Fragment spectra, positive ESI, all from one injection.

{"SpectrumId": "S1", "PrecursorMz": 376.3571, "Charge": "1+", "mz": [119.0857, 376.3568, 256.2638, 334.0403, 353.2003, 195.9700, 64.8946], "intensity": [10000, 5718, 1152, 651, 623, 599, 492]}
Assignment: Composition C25H46NO+; not identified further. Elutes at 338 s.
Possible structures for C25H45NO [M+H]+ (probability): CCCCNC(C)C1CCC2C3CCC4CC(O)CCC4(C)C3CCC12C 0.11; CCC1C(O)C2C3CCC(C(C)CCN)C3(C)CCC2C2(C)CCCCC12 0.07; CN(C)Cc1cc(C(C)(C)CC(C)(C)C)cc(C(C)(C)CC(C)(C)C)c1O 0.07; CCCCCCCCc1cc(CN(C)C)c(O)c(C(C)(C)CC(C)(C)C)c1 0.03; other 0.72
Fragment ions: 119.0857 C9H11+; 256.2638 C16H34NO+; 376.3568 C25H46NO+ (precursor)

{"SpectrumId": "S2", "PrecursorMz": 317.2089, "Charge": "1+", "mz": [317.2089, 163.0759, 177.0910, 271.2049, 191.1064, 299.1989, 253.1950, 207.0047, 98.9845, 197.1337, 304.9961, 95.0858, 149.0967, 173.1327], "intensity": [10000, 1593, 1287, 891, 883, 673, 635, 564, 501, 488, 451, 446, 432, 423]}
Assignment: Composition C18H30NaO3+; not identified further. This ion alone may not settle the call. Elutes at 389 s.
Fragment ions: 95.0858 C7H11+; 149.0967 C10H13O+; 163.0759 C10H11O2+; 173.1327 C13H17+; 177.0910 C11H13O2+; 191.1064 C12H15O2+; 197.1337 C15H17+; 299.1989 C18H28NaO2+ (loss of H2O); 317.2089 C18H30NaO3+ (precursor)

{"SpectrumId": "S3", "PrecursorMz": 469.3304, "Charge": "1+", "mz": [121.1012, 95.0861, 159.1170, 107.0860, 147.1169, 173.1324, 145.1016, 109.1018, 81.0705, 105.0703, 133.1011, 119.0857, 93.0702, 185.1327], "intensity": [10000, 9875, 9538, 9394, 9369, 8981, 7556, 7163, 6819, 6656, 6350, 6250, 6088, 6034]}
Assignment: Likely formula C30H44O4 ([M+H]+, ion C30H45O4+). Elutes at 300 s.
Possible structures for C30H44O4 [M+H]+ (probability): CC1(C(=O)O)CCC2(C)CCC3(C)C(=C2C1)CC(=O)C1C2(C)CCC(=O)C(C)(C)C2CCC13C 0.08; CC1(C)CCC23CCC4(C)C(CCC5C6(C)CC(=O)C(=O)C(C)(C)C6CCC54C)C2C1OC3=O 0.03; other 0.89
Fragment ions: 81.0705 C6H9+; 93.0702 C7H9+; 95.0861 C7H11+; 105.0703 C8H9+; 107.0860 C8H11+; 109.1018 C8H13+; 119.0857 C9H11+; 121.1012 C9H13+; 133.1011 C10H13+; 145.1016 C11H13+; 147.1169 C11H15+; 159.1170 C12H15+; 173.1324 C13H17+; 185.1327 C14H17+

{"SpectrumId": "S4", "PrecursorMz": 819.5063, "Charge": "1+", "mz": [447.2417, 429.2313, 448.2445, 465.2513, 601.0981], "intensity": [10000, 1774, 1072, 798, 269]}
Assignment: No confident match or formula. Elutes at 315 s.

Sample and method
Organism: Rattus norvegicus
Acquired on: Q Exactive
Latitude and longitude as deposited: 42.06 N, 87.67 W
Time: time point 2
Method: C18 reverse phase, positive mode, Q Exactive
Strain: Sprague Dawley
Treatment: control diet
Extract: methanol-water methanol-water (1:1)
Material: feces
Title: ONR Primary - Stool and Plasma
Keywords: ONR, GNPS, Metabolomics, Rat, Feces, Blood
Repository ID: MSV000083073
